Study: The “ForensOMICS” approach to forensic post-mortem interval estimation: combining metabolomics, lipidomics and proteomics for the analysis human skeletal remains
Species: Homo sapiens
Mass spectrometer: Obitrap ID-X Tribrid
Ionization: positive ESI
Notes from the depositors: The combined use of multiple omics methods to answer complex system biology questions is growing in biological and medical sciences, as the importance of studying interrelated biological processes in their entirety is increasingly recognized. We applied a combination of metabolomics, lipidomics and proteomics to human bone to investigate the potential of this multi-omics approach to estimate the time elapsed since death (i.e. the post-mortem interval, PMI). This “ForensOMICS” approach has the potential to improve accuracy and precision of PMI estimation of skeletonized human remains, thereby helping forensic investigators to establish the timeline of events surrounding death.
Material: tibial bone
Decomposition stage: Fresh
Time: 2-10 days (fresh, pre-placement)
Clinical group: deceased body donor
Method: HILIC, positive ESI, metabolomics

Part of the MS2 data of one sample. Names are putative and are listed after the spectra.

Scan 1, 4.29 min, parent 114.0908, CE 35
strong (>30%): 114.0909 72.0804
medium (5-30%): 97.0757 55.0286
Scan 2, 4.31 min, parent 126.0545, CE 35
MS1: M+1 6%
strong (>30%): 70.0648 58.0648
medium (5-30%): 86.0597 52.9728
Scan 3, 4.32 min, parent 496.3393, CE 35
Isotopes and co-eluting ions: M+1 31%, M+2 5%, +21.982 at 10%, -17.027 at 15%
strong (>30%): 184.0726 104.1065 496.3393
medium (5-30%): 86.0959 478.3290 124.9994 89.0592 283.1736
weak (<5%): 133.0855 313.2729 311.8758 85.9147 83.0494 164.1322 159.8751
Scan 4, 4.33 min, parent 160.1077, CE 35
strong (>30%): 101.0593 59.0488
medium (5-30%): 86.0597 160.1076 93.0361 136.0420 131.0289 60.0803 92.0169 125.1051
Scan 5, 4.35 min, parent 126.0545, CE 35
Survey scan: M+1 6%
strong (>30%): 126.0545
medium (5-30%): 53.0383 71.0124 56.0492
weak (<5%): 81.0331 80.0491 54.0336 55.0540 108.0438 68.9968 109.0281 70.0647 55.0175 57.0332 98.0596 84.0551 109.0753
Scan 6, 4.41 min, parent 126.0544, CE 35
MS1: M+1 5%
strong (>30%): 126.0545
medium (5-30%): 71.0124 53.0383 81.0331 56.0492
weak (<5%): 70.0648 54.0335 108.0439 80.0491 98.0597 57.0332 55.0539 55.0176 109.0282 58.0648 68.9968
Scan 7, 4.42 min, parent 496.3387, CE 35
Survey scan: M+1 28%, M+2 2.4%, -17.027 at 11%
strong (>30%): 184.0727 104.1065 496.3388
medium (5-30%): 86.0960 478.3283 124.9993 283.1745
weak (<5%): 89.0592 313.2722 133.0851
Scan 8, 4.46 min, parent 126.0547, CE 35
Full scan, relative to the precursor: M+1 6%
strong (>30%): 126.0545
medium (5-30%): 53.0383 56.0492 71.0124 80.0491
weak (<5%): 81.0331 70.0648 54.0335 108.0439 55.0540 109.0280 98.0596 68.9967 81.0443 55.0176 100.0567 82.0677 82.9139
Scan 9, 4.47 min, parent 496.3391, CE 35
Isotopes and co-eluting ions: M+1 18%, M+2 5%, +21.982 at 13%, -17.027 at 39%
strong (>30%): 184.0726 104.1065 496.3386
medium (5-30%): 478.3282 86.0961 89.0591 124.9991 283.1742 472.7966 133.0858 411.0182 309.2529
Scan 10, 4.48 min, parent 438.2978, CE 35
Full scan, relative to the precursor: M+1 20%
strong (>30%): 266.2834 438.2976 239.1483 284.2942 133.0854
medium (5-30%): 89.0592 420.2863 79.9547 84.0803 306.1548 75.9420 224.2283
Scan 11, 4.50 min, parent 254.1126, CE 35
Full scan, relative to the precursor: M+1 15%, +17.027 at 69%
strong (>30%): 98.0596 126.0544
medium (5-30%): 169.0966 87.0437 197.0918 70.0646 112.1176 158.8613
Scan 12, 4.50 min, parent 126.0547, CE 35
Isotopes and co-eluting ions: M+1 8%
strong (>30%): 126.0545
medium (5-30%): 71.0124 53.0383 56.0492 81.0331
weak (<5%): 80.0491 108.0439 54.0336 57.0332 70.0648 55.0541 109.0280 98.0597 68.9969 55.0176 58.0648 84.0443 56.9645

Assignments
1 (114.0908): Composition C6H12NO+; not identified further.
Peak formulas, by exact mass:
  m/z 72.0804 C4H10N+ (loss of C2H2O)
  m/z 114.0909 C6H12NO+ precursor
2 (126.0545): Composition C6H8NO2+; not identified further.
Peak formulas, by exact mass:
  m/z 70.0648 C4H8N+ (loss of C2O2)
3 (496.3393): LPC 16:0, C24H50NO7P, [M+H]+; lysophosphatidylcholine by its class-specific fragments.
Peak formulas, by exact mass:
  m/z 86.0959 C5H12N+
  m/z 104.1065 C5H14NO+
  m/z 124.9994 C2H6O4P+
  m/z 184.0726 C5H15NO4P+
  m/z 313.2729 C19H37O3+
  m/z 478.3290 C24H49NO6P+ (loss of H2O)
  m/z 496.3393 C24H51NO7P+ precursor
4 (160.1077): C6H14N3O2+; most likely C6H13N3O2 as [M+H]+. No structure assigned.
Possible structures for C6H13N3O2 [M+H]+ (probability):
  0.48 Guanidinobutyric acid methyl ester, COC(=O)CCCNC(=N)N
  0.52 other
Peak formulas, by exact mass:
  m/z 59.0488 C3H7O+
  m/z 60.0803 C3H10N+
  m/z 86.0597 C4H8NO+ (loss of C2H6N2O)
  m/z 101.0593 C5H9O2+ (loss of CH5N3)
  m/z 160.1076 C6H14N3O2+ precursor
5 (126.0545): C6H8NO2+; most likely C6H7NO2 as [M+H]+. No structure assigned.
Possible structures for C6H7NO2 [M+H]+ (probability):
  0.06 2-methyl-4H-1,4-oxazepin-5-one, CC1=CNC(=O)C=CO1
  0.04 Cc1occc(=O)c1N (in silico)
  0.03 Cc1c(N)occc1=O (in silico)
  0.87 other
Peak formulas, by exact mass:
  m/z 53.0383 C4H5+ (loss of C2H3NO2)
  m/z 54.0336 C3H4N+ (loss of C3H4O2)
  m/z 55.0175 C3H3O+ (loss of C3H5NO)
  m/z 55.0540 C4H7+ (loss of C2HNO2)
  m/z 56.0492 C3H6N+ (loss of C3H2O2)
  m/z 57.0332 C3H5O+ (loss of C3H3NO)
  m/z 68.9968 C3HO2+ (loss of C3H7N)
  m/z 70.0647 C4H8N+ (loss of C2O2)
  m/z 71.0124 C3H3O2+ (loss of C3H5N)
  m/z 80.0491 C5H6N+ (loss of CH2O2)
  m/z 81.0331 C5H5O+ (loss of CH3NO)
  m/z 98.0596 C5H8NO+ (loss of CO)
  m/z 108.0438 C6H6NO+ (loss of H2O)
  m/z 109.0281 C6H5O2+ (loss of NH3)
  m/z 126.0545 C6H8NO2+ precursor
6 (126.0544): C6H8NO2+; most likely C6H7NO2 as [M+H]+. No structure assigned.
Possible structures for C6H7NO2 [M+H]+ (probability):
  0.06 2-methyl-4H-1,4-oxazepin-5-one, CC1=CNC(=O)C=CO1
  0.04 Cc1occc(=O)c1N (in silico)
  0.03 Cc1c(N)occc1=O (in silico)
  0.87 other
Peak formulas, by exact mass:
  m/z 53.0383 C4H5+ (loss of C2H3NO2)
  m/z 54.0335 C3H4N+ (loss of C3H4O2)
  m/z 55.0176 C3H3O+ (loss of C3H5NO)
  m/z 55.0539 C4H7+ (loss of C2HNO2)
  m/z 56.0492 C3H6N+ (loss of C3H2O2)
  m/z 57.0332 C3H5O+ (loss of C3H3NO)
  m/z 68.9968 C3HO2+ (loss of C3H7N)
  m/z 70.0648 C4H8N+ (loss of C2O2)
  m/z 71.0124 C3H3O2+ (loss of C3H5N)
  m/z 80.0491 C5H6N+ (loss of CH2O2)
  m/z 81.0331 C5H5O+ (loss of CH3NO)
  m/z 98.0597 C5H8NO+ (loss of CO)
  m/z 108.0439 C6H6NO+ (loss of H2O)
  m/z 109.0282 C6H5O2+ (loss of NH3)
  m/z 126.0545 C6H8NO2+ precursor
7 (496.3387): lysophosphatidylcholine; LPC 16:0; C24H50NO7P; [M+H]+.
Peak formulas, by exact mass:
  m/z 86.0960 C5H12N+
  m/z 104.1065 C5H14NO+
  m/z 124.9993 C2H6O4P+
  m/z 184.0727 C5H15NO4P+
  m/z 313.2722 C19H37O3+
  m/z 478.3283 C24H49NO6P+ (loss of H2O)
  m/z 496.3388 C24H51NO7P+ precursor
8 (126.0547): Composition C6H8NO2+; not identified further.
Peak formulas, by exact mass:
  m/z 53.0383 C4H5+ (loss of C2H3NO2)
  m/z 54.0335 C3H4N+ (loss of C3H4O2)
  m/z 55.0176 C3H3O+ (loss of C3H5NO)
  m/z 55.0540 C4H7+ (loss of C2HNO2)
  m/z 56.0492 C3H6N+ (loss of C3H2O2)
  m/z 68.9967 C3HO2+ (loss of C3H7N)
  m/z 70.0648 C4H8N+ (loss of C2O2)
  m/z 71.0124 C3H3O2+ (loss of C3H5N)
  m/z 80.0491 C5H6N+ (loss of CH2O2)
  m/z 81.0331 C5H5O+ (loss of CH3NO)
  m/z 98.0596 C5H8NO+ (loss of CO)
  m/z 108.0439 C6H6NO+ (loss of H2O)
  m/z 109.0280 C6H5O2+ (loss of NH3)
  m/z 126.0545 C6H8NO2+ precursor
9 (496.3391): LPC 16:0, C24H50NO7P, [M+H]+; lysophosphatidylcholine by its class-specific fragments.
Peak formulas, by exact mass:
  m/z 86.0961 C5H12N+
  m/z 104.1065 C5H14NO+
  m/z 124.9991 C2H6O4P+
  m/z 184.0726 C5H15NO4P+
  m/z 309.2529 C16H38O3P+
  m/z 478.3282 C24H49NO6P+ (loss of H2O)
  m/z 496.3386 C24H51NO7P+ precursor
10 (438.2978): Level 3: C21H44NO6P | [M+H]+ | LPE O-16:1 or isomer. Double-bond position and branching are not determined.
Peak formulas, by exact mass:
  m/z 266.2834 C18H36N+
  m/z 284.2942 C18H38NO+
  m/z 438.2976 C21H45NO6P+ precursor
11 (254.1126): Composition C11H16N3O4+; not identified further. Likely class: Carboxylic acids and derivatives.
Peak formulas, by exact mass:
  m/z 70.0646 C4H8N+
  m/z 87.0437 C4H7O2+
  m/z 98.0596 C5H8NO+
  m/z 126.0544 C6H8NO2+
  m/z 169.0966 C8H13N2O2+ (loss of C3H3NO2)
  m/z 197.0918 C9H13N2O3+ (loss of C2H3NO)
12 (126.0547): Composition C6H8NO2+; not identified further. Possibly formed in the source.
Peak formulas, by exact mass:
  m/z 53.0383 C4H5+ (loss of C2H3NO2)
  m/z 54.0336 C3H4N+ (loss of C3H4O2)
  m/z 55.0176 C3H3O+ (loss of C3H5NO)
  m/z 55.0541 C4H7+ (loss of C2HNO2)
  m/z 56.0492 C3H6N+ (loss of C3H2O2)
  m/z 57.0332 C3H5O+ (loss of C3H3NO)
  m/z 68.9969 C3HO2+ (loss of C3H7N)
  m/z 70.0648 C4H8N+ (loss of C2O2)
  m/z 71.0124 C3H3O2+ (loss of C3H5N)
  m/z 80.0491 C5H6N+ (loss of CH2O2)
  m/z 81.0331 C5H5O+ (loss of CH3NO)
  m/z 84.0443 C4H6NO+ (loss of C2H2O)
  m/z 98.0597 C5H8NO+ (loss of CO)
  m/z 108.0439 C6H6NO+ (loss of H2O)
  m/z 109.0280 C6H5O2+ (loss of NH3)
  m/z 126.0545 C6H8NO2+ precursor
